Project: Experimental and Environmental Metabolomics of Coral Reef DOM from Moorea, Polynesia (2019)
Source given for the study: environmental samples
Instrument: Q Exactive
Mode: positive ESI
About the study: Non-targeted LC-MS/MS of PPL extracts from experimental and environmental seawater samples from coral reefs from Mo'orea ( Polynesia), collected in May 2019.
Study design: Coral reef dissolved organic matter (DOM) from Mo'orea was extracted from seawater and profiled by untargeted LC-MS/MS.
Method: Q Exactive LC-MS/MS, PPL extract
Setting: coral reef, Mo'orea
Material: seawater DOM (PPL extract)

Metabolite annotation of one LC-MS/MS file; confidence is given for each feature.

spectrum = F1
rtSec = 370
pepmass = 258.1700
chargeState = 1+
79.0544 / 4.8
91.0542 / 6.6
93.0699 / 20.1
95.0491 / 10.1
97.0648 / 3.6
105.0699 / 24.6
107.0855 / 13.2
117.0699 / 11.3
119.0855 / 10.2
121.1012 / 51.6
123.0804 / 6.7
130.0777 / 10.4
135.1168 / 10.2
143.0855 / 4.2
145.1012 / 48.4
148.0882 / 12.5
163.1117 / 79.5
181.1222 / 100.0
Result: The ion is C13H24NO4+. (p = 1.00)

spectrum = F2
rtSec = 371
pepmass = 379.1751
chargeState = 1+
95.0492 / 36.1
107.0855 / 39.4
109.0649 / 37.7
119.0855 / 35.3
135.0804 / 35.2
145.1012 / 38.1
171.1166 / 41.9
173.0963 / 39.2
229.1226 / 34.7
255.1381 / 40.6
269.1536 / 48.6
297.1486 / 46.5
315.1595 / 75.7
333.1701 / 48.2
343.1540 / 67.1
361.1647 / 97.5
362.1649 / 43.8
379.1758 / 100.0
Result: The ion is C20H27O7+. (p = 1.00)

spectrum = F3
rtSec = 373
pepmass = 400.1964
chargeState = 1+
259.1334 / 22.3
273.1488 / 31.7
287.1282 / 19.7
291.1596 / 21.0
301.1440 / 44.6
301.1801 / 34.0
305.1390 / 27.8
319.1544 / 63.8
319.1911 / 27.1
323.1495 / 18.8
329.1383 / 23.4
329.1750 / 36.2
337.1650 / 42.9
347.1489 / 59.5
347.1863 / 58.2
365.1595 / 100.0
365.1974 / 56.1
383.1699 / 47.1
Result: C19H30NO8+; most likely C19H26O8 as [M+NH4]+. No structure assigned. (p = 0.96)

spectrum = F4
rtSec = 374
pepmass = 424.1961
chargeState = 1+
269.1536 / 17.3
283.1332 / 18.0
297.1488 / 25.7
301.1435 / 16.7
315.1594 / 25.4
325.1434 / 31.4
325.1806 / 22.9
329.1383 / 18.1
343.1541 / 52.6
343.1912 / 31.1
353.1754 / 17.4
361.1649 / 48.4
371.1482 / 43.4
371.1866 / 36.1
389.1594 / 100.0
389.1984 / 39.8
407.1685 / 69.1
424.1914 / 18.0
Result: C21H30NO8+; most likely C21H26O8 as [M+NH4]+. No structure assigned. (p = 0.92)

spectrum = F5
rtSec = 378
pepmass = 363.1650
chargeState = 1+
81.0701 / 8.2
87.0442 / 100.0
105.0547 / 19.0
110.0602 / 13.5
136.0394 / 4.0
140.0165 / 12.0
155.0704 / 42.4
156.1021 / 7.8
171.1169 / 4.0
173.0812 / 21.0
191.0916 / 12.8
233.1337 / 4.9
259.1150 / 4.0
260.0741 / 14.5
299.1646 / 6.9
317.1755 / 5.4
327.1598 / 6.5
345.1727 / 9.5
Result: C16H27O9+; most likely C16H26O9 as [M+H]+. No structure assigned. Class: Carboxylic acids and derivatives. (p = 0.95).
Candidates for C16H26O9 [M+H]+, with the chance of each: CC(O)CC(=O)OC(C)CC(=O)OC(C)CC(=O)OC(C)CC(=O)O (50%); other (50%)

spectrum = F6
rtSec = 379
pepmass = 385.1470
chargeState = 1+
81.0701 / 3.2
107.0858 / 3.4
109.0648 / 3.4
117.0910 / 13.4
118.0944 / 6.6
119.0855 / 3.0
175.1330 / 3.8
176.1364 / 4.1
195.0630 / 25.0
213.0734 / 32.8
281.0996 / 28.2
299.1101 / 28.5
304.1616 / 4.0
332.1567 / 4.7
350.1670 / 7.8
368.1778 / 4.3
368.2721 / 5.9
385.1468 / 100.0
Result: C16H26NaO9+; most likely C16H26O9 as [M+Na]+. No structure assigned. (p = 0.98).
Candidates for C16H26O9 [M+Na]+, with the chance of each: CC(O)CC(=O)OC(C)CC(=O)OC(C)CC(=O)OC(C)CC(=O)O (46%); CCC(O)C(=O)OC(CC)C(=O)OC(CC)C(=O)OC(CC)C(=O)O (4%); other (50%)

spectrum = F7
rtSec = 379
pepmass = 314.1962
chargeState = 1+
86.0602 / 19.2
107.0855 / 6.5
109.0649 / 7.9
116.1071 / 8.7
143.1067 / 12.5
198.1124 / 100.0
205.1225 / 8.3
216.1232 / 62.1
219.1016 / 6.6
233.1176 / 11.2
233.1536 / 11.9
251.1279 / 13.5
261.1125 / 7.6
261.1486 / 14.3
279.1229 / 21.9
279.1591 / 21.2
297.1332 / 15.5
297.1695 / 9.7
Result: The ion is C16H28NO5+. (p = 0.94)

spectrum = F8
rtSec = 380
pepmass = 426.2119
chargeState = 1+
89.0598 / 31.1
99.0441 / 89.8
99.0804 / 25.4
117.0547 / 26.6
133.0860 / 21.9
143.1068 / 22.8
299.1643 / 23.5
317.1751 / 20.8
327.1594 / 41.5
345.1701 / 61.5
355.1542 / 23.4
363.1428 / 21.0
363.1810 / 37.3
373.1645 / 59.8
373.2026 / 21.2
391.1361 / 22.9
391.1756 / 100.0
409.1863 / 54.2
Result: C21H32NO8+; most likely C21H28O8 as [M+NH4]+. No structure assigned. (p = 0.97)
